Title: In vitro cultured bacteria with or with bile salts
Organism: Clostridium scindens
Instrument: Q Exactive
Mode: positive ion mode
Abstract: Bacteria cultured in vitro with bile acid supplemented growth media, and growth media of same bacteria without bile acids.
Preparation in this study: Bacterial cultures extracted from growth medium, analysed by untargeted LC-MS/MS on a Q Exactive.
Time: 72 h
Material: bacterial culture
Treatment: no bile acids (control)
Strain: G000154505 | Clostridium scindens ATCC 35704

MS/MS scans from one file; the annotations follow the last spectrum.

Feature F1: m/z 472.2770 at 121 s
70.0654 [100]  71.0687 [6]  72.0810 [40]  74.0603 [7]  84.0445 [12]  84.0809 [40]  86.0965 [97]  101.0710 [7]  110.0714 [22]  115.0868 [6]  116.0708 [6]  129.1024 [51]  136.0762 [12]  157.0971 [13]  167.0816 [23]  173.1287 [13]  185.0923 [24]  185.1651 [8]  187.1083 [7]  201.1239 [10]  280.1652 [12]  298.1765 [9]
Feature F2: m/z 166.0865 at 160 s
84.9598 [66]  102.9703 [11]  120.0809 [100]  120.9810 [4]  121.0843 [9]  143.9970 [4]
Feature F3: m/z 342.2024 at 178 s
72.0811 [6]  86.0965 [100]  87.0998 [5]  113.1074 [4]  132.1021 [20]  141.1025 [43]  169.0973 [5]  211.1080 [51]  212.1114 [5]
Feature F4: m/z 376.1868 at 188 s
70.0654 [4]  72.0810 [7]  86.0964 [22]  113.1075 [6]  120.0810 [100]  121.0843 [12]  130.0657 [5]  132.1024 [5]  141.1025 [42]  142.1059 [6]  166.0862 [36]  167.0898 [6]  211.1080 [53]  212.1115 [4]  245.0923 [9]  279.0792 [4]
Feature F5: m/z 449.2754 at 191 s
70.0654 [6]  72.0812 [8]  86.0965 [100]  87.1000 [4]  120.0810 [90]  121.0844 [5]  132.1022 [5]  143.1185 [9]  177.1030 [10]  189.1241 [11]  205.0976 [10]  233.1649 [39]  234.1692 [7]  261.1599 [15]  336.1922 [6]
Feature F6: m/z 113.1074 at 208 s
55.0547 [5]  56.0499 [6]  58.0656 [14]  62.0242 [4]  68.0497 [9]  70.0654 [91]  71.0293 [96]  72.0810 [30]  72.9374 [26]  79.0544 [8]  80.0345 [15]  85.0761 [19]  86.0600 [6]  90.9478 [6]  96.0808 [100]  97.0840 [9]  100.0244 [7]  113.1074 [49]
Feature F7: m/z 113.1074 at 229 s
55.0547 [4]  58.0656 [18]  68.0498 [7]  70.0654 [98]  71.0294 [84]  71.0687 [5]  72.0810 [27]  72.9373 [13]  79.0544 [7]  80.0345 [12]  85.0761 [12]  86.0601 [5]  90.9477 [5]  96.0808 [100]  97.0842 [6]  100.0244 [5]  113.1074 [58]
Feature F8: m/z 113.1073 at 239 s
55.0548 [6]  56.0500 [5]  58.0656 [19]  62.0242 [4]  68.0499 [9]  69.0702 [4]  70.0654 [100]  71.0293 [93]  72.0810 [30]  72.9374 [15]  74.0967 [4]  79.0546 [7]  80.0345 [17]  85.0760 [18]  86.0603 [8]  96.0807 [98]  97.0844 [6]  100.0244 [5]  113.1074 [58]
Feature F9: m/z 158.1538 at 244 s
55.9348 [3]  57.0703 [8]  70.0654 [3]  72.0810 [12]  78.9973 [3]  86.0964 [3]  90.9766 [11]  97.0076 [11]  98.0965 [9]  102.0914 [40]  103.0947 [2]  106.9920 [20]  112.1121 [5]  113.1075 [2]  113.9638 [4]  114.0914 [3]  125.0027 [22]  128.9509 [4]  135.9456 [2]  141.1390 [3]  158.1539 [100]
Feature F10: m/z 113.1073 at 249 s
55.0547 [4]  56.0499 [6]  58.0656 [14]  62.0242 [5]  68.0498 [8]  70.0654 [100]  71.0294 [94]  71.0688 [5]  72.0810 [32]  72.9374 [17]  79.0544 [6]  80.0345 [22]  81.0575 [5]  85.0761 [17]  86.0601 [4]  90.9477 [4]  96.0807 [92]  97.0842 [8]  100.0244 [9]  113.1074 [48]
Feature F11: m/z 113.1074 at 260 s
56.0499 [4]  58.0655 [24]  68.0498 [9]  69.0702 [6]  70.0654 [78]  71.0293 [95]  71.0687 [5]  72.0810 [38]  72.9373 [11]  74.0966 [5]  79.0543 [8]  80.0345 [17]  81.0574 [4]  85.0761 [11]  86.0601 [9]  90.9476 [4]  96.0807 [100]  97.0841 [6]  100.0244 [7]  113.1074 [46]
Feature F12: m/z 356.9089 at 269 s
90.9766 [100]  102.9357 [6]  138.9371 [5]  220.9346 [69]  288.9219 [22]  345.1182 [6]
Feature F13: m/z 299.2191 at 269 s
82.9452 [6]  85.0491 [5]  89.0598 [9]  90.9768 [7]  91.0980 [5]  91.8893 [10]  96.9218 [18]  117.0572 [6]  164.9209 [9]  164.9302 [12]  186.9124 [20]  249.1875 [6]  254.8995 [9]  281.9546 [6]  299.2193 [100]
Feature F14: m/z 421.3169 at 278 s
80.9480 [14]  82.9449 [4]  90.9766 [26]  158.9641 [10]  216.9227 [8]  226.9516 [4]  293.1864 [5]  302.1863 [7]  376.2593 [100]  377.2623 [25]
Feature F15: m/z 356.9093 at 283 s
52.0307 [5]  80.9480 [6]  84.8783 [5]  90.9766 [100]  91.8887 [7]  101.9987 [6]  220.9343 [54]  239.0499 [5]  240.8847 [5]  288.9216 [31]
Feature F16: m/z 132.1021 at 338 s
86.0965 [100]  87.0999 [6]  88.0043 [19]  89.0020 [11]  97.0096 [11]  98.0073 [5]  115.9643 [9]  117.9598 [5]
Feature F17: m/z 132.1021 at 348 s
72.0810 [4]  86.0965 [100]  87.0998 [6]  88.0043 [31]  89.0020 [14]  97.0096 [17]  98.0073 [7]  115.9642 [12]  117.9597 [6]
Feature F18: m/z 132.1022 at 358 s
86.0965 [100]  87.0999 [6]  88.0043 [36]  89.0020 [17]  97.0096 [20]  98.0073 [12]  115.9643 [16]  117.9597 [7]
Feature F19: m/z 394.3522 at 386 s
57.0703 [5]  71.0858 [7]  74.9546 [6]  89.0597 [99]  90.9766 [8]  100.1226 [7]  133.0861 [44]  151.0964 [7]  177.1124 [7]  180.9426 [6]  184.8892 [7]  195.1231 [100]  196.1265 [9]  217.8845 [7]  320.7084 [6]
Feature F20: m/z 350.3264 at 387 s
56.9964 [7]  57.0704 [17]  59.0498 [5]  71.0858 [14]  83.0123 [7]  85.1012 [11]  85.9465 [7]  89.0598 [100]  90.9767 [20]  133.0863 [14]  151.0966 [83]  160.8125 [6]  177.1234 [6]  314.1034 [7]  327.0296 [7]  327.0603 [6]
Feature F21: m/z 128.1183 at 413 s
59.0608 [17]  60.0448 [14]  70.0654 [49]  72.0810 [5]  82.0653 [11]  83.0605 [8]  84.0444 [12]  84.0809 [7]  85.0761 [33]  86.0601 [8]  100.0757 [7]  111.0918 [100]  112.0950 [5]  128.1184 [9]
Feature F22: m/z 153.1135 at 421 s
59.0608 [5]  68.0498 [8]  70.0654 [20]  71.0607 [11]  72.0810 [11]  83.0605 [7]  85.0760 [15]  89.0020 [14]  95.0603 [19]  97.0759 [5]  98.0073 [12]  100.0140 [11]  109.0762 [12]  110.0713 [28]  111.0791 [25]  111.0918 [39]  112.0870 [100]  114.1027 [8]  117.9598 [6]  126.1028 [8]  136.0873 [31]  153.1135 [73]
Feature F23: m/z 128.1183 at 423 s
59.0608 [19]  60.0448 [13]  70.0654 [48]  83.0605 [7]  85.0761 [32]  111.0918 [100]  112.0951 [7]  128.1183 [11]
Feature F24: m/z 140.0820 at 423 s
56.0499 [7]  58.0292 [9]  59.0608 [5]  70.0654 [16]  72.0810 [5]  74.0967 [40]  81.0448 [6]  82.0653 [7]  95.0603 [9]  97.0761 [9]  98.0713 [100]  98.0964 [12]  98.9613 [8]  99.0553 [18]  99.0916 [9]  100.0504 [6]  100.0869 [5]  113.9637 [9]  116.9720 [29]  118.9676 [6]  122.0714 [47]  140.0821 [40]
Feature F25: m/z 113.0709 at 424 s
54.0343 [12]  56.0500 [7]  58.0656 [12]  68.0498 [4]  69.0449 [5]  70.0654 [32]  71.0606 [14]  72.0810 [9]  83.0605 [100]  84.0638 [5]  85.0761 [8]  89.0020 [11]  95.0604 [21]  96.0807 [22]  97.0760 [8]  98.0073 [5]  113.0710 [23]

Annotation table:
F1 (472.2770): Ion C21H38N5O7+, likely [M+H]+ of C21H37N5O7; structure open. Class: Polypeptides. Confidence 0.96.
Fragment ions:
- 298.1765 = C14H24N3O4+ loss of C7H14N2O3
- 280.1652 = C14H22N3O3+ loss of C7H16N2O4
- 201.1239 = C9H17N2O3+
- 187.1083 = C8H15N2O3+
- 185.1651 = C10H21N2O+
- 185.0923 = C8H13N2O3+
- 173.1287 = C8H17N2O2+
- 167.0816 = C8H11N2O2+
- 157.0971 = C7H13N2O2+
- 136.0762 = C8H10NO+
- 129.1024 = C6H13N2O+
- 116.0708 = C5H10NO2+
- 115.0868 = C5H11N2O+
- 110.0714 = C5H8N3+
- 101.0710 = C4H9N2O+
- 86.0965 = C5H12N+
- 84.0809 = C5H10N+
- 84.0445 = C4H6NO+
- 74.0603 = C3H8NO+
- 72.0810 = C4H10N+
- 70.0654 = C4H8N+
Structure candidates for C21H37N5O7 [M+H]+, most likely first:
- 0.10 CCC(C)C(NC(=O)C(CO)NC(=O)C1CCCN1)C(=O)NC(C(=O)NCC(=O)O)C(C)C (in silico)
- 0.03 CC(C)CC(NC(=O)C(CO)NC(=O)C1CCCN1)C(=O)NC(C(=O)NCC(=O)O)C(C)C (in silico)
- 0.87 other
F2 (166.0865): Composition C9H12NO2+; not identified further. Possibly formed in the source.
Fragment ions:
- 120.0809 = C8H10N+ loss of CH2O2
F3 (342.2024): Tentative composition C16H28N3O5+.
Fragment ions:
- 211.1080 = C10H15N2O3+ loss of C6H13NO2
- 169.0973 = C8H13N2O2+ loss of C8H15NO3
- 141.1025 = C7H13N2O+
- 132.1021 = C6H14NO2+
- 113.1074 = C6H13N2+
- 86.0965 = C5H12N+
- 72.0811 = C4H10N+
F4 (376.1868): Ion C19H26N3O5+, likely [M+H]+ of C19H25N3O5; structure open. Confidence 0.94.
Fragment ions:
- 245.0923 = C13H13N2O3+ loss of C6H13NO2
- 211.1080 = C10H15N2O3+ loss of C9H11NO2
- 166.0862 = C9H12NO2+
- 141.1025 = C7H13N2O+
- 132.1024 = C6H14NO2+
- 130.0657 = C9H8N+
- 120.0810 = C8H10N+
- 113.1075 = C6H13N2+
- 86.0964 = C5H12N+
- 72.0810 = C4H10N+
- 70.0654 = C4H8N+
Structure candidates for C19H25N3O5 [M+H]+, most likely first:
- 0.22 CC(C)CC1NC(=O)C(CC(=O)NC(Cc2ccccc2)C(=O)O)NC1=O (in silico)
- 0.78 other
F5 (449.2754): Ion C23H37N4O5+, likely [M+H]+ of C23H36N4O5; structure open. Class: Polypeptides. Confidence 0.99.
Fragment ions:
- 336.1922 = C17H26N3O4+ loss of C6H11NO
- 261.1599 = C15H21N2O2+ loss of C8H16N2O3
- 233.1649 = C14H21N2O+
- 205.0976 = C11H13N2O2+
- 189.1241 = C8H17N2O3+
- 177.1030 = C10H13N2O+
- 143.1185 = C7H15N2O+
- 132.1022 = C6H14NO2+
- 120.0810 = C8H10N+
- 86.0965 = C5H12N+
- 72.0812 = C4H10N+
- 70.0654 = C4H8N+
F6 (113.1074): Ion C6H13N2+, likely [M+H]+ of C6H12N2; structure open.
Fragment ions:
- 113.1074 = C6H13N2+ (precursor)
- 96.0808 = C6H10N+ loss of NH3
- 85.0761 = C4H9N2+ loss of C2H4
- 72.0810 = C4H10N+ loss of C2H3N
- 70.0654 = C4H8N+ loss of C2H5N
- 68.0497 = C4H6N+ loss of C2H7N
- 58.0656 = C3H8N+ loss of C3H5N
- 56.0499 = C3H6N+ loss of C3H7N
- 55.0547 = C4H7+ loss of C2H6N2
F7 (113.1074): Ion C6H13N2+, likely [M+H]+ of C6H12N2; structure open. Confidence 0.90.
Fragment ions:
- 113.1074 = C6H13N2+ (precursor)
- 96.0808 = C6H10N+ loss of NH3
- 85.0761 = C4H9N2+ loss of C2H4
- 72.0810 = C4H10N+ loss of C2H3N
- 70.0654 = C4H8N+ loss of C2H5N
- 68.0498 = C4H6N+ loss of C2H7N
- 58.0656 = C3H8N+ loss of C3H5N
- 55.0547 = C4H7+ loss of C2H6N2
F8 (113.1073): Composition C6H13N2+; not identified further. Confidence 1.00.
Fragment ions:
- 113.1074 = C6H13N2+ (precursor)
- 96.0807 = C6H10N+ loss of NH3
- 85.0760 = C4H9N2+ loss of C2H4
- 74.0967 = C4H12N+ loss of C2HN
- 72.0810 = C4H10N+ loss of C2H3N
- 70.0654 = C4H8N+ loss of C2H5N
- 69.0702 = C5H9+ loss of CH4N2
- 68.0499 = C4H6N+ loss of C2H7N
- 58.0656 = C3H8N+ loss of C3H5N
- 56.0500 = C3H6N+ loss of C3H7N
- 55.0548 = C4H7+ loss of C2H6N2
F9 (158.1538): Composition C9H20NO+; not identified further.
Fragment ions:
- 158.1539 = C9H20NO+ (precursor)
- 114.0914 = C6H12NO+ loss of C3H8
- 112.1121 = C7H14N+ loss of C2H6O
- 102.0914 = C5H12NO+ loss of C4H8
- 98.0965 = C6H12N+ loss of C3H8O
- 86.0964 = C5H12N+ loss of C4H8O
- 72.0810 = C4H10N+ loss of C5H10O
- 70.0654 = C4H8N+ loss of C5H12O
- 57.0703 = C4H9+ loss of C5H11NO
F10 (113.1073): Composition C6H13N2+; not identified further. Confidence 1.00.
Fragment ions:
- 113.1074 = C6H13N2+ (precursor)
- 96.0807 = C6H10N+ loss of NH3
- 85.0761 = C4H9N2+ loss of C2H4
- 72.0810 = C4H10N+ loss of C2H3N
- 70.0654 = C4H8N+ loss of C2H5N
- 68.0498 = C4H6N+ loss of C2H7N
- 58.0656 = C3H8N+ loss of C3H5N
- 56.0499 = C3H6N+ loss of C3H7N
- 55.0547 = C4H7+ loss of C2H6N2
F11 (113.1074): Composition C6H13N2+; not identified further. Confidence 1.00.
Fragment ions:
- 113.1074 = C6H13N2+ (precursor)
- 96.0807 = C6H10N+ loss of NH3
- 85.0761 = C4H9N2+ loss of C2H4
- 74.0966 = C4H12N+ loss of C2HN
- 72.0810 = C4H10N+ loss of C2H3N
- 70.0654 = C4H8N+ loss of C2H5N
- 69.0702 = C5H9+ loss of CH4N2
- 68.0498 = C4H6N+ loss of C2H7N
- 58.0655 = C3H8N+ loss of C3H5N
- 56.0499 = C3H6N+ loss of C3H7N
F12 (356.9089): No confident match or formula.
F13 (299.2191): Not annotated.
F14 (421.3169): Unknown.
F15 (356.9093): No annotation.
F16 (132.1021): Ion C6H14NO2+, likely [M+H]+ of C6H13NO2; structure open. Class: Carboxylic acids and derivatives.
Fragment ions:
- 86.0965 = C5H12N+ loss of CH2O2
Structure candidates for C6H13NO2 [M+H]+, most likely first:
- 0.13 Leucine, CC(C)CC(N)C(=O)O
- 0.06 Isoleucine, CCC(C)C(N)C(=O)O
- 0.04 Norleucine, CCCCC(N)C(=O)O
- 0.77 other
F17 (132.1021): Ion C6H14NO2+, likely [M+H]+ of C6H13NO2; structure open. Confidence 0.99.
Fragment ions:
- 86.0965 = C5H12N+ loss of CH2O2
- 72.0810 = C4H10N+ loss of C2H4O2
Structure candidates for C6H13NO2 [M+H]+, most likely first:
- 0.13 Leucine, CC(C)CC(N)C(=O)O
- 0.06 Isoleucine, CCC(C)C(N)C(=O)O
- 0.04 Norleucine, CCCCC(N)C(=O)O
- 0.77 other
F18 (132.1022): Ion C6H14NO2+, likely [M+H]+ of C6H13NO2; structure open. Confidence 0.99.
Fragment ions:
- 86.0965 = C5H12N+ loss of CH2O2
Structure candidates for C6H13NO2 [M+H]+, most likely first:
- 0.13 Leucine, CC(C)CC(N)C(=O)O
- 0.06 Isoleucine, CCC(C)C(N)C(=O)O
- 0.04 Norleucine, CCCCC(N)C(=O)O
- 0.77 other
F19 (394.3522): Ion C21H48NO5+, likely [M+NH4]+ of C21H44O5; structure open. Class: Organooxygen compounds.
Fragment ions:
- 195.1231 = C8H19O5+ loss of C13H29N
- 151.0964 = C6H15O4+
- 71.0858 = C5H11+
- 57.0703 = C4H9+
Structure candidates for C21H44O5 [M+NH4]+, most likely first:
- 0.13 2-[2-[2-(2-tridecoxyethoxy)ethoxy]ethoxy]ethanol, CCCCCCCCCCCCCOCCOCCOCCOCCO
- 0.06 2-[2-[2-(2-tridecan-7-yloxyethoxy)ethoxy]ethoxy]ethanol, CCCCCCC(CCCCCC)OCCOCCOCCOCCO
- 0.04 CCCCCCCCCCCC(C)OCCOCCOCCOCCO (in silico)
- 0.77 other
F20 (350.3264): Ion C19H44NO4+, likely [M+NH4]+ of C19H40O4; structure open. Confidence 0.92.
Fragment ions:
- 151.0966 = C6H15O4+ loss of C13H29N
- 85.1012 = C6H13+
- 71.0858 = C5H11+
- 59.0498 = C3H7O+
- 57.0704 = C4H9+
- 56.9964 = C2HO2+
Structure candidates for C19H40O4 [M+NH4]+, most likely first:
- 0.50 2-[2-(2-tridecoxyethoxy)ethoxy]ethanol, CCCCCCCCCCCCCOCCOCCOCCO
- 0.09 2-[2-(2-tridecan-2-yloxyethoxy)ethoxy]ethanol, CCCCCCCCCCCC(C)OCCOCCOCCO
- 0.41 other
F21 (128.1183): Composition C6H14N3+; not identified further.
Fragment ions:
- 128.1184 = C6H14N3+ (precursor)
- 111.0918 = C6H11N2+ loss of NH3
- 85.0761 = C4H9N2+ loss of C2H5N
- 84.0809 = C5H10N+ loss of CH4N2
- 83.0605 = C4H7N2+ loss of C2H7N
- 82.0653 = C5H8N+ loss of CH6N2
- 72.0810 = C4H10N+ loss of C2H4N2
- 70.0654 = C4H8N+ loss of C2H6N2
- 59.0608 = C2H7N2+ loss of C4H7N
Structure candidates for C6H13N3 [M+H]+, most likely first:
- 0.10 2-(2-methyl-4,5-dihydroimidazol-1-yl)ethanamine, CC1=NCCN1CCN
- 0.90 other
F22 (153.1135): Composition C7H13N4+; not identified further. Confidence 1.00.
Fragment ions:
- 153.1135 = C7H13N4+ (precursor)
- 136.0873 = C7H10N3+ loss of NH3
- 126.1028 = C6H12N3+ loss of HCN
- 114.1027 = C5H12N3+ loss of C2HN
- 112.0870 = C5H10N3+ loss of C2H3N
- 111.0918 = C6H11N2+ loss of CH2N2
- 110.0713 = C5H8N3+ loss of C2H5N
- 109.0762 = C6H9N2+ loss of CH4N2
- 97.0759 = C5H9N2+ loss of C2H4N2
- 95.0603 = C5H7N2+ loss of C2H6N2
- 85.0760 = C4H9N2+ loss of C3H4N2
- 83.0605 = C4H7N2+ loss of C3H6N2
- 72.0810 = C4H10N+ loss of C3H3N3
- 71.0607 = C3H7N2+ loss of C4H6N2
- 70.0654 = C4H8N+ loss of C3H5N3
- 68.0498 = C4H6N+ loss of C3H7N3
- 59.0608 = C2H7N2+ loss of C5H6N2
F23 (128.1183): Composition C6H14N3+; not identified further. Confidence 1.00.
Fragment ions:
- 128.1183 = C6H14N3+ (precursor)
- 111.0918 = C6H11N2+ loss of NH3
- 85.0761 = C4H9N2+ loss of C2H5N
- 83.0605 = C4H7N2+ loss of C2H7N
- 70.0654 = C4H8N+ loss of C2H6N2
- 59.0608 = C2H7N2+ loss of C4H7N
Structure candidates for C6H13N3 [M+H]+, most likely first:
- 0.10 2-(2-methyl-4,5-dihydroimidazol-1-yl)ethanamine, CC1=NCCN1CCN
- 0.90 other
F24 (140.0820): Ion C6H10N3O+, likely [M+H]+ of C6H9N3O; structure open.
Fragment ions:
- 140.0821 = C6H10N3O+ (precursor)
- 122.0714 = C6H8N3+ loss of H2O
- 100.0504 = C3H6N3O+ loss of C3H4
- 99.0553 = C4H7N2O+ loss of C2H3N
- 98.0713 = C4H8N3+ loss of C2H2O
- 97.0761 = C5H9N2+ loss of HNCO
- 95.0603 = C5H7N2+ loss of CH3NO
- 82.0653 = C5H8N+ loss of CH2N2O
- 81.0448 = C4H5N2+ loss of C2H5NO
- 72.0810 = C4H10N+ loss of C2N2O
- 70.0654 = C4H8N+ loss of C2H2N2O
- 59.0608 = C2H7N2+ loss of C4H3NO
- 58.0292 = C2H4NO+ loss of C4H6N2
- 56.0499 = C3H6N+ loss of C3H4N2O
F25 (113.0709): Ion C5H9N2O+, likely [M+H]+ of C5H8N2O; structure open.
Fragment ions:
- 113.0710 = C5H9N2O+ (precursor)
- 95.0604 = C5H7N2+ loss of H2O
- 85.0761 = C4H9N2+ loss of CO
- 83.0605 = C4H7N2+ loss of CH2O
- 71.0606 = C3H7N2+ loss of C2H2O
- 70.0654 = C4H8N+ loss of HNCO
- 69.0449 = C3H5N2+ loss of C2H4O
- 68.0498 = C4H6N+ loss of CH3NO
- 58.0656 = C3H8N+ loss of C2HNO
- 56.0500 = C3H6N+ loss of C2H3NO
- 54.0343 = C3H4N+ loss of C2H5NO
